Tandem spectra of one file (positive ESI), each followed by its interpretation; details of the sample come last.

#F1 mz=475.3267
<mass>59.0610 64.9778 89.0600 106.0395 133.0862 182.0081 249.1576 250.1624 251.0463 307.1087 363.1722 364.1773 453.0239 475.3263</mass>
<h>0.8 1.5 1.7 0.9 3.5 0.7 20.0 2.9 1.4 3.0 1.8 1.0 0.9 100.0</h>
<ion>"C2H7N2+" "" "" "" "" "" "" "" "" "" "" "" "" "precursor"</ion>
Call: Composition C24H44N4NaO4+; not identified further. Class: Lactams. Another ion of the same compound would help confirm this. Estimated probability 0.93. Elutes at 7.1 min.

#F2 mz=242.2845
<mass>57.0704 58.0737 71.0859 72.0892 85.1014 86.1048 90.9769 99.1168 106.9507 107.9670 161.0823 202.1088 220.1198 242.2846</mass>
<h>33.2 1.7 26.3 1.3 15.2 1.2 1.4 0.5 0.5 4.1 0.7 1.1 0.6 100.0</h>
<ion>"C4H9+" "" "C5H11+" "" "C6H13+" "" "" "" "" "" "" "" "" "precursor"</ion>
Call: Composition C16H36N+; not identified further. Class: Organonitrogen compounds. May be an in-source fragment. Estimated probability 1.00. Elutes at 7.1 min.

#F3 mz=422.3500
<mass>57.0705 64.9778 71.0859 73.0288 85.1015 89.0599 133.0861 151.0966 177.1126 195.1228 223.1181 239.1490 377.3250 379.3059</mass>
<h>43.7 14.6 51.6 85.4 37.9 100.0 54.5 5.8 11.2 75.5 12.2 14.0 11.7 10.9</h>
<ion>"C4H9+" "" "C5H11+" "C3H5O2+" "C6H13+" "" "" "C6H15O4+" "" "C8H19O5+" "C9H19O6+" "C10H23O6+" "C21H45O5+" "C20H43O6+"</ion>
Call: Likely formula C22H44O6 ([M+NH4]+, ion C22H48NO6+). Class: Carboxylic acids and derivatives. Estimated probability 0.93. Elutes at 7.1 min.
Chance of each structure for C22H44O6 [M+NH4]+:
- CCCCCCCCCCCCCOCCOCCOCCOCCOC=O (in silico), p=20%
- other, p=80%

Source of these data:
MS platform: Q Exactive
This injection: run type: blank; method: Q Exactive, Vanquish, DDA, positive mode
Title: cyclic peptide 94NPD2 - positive mode
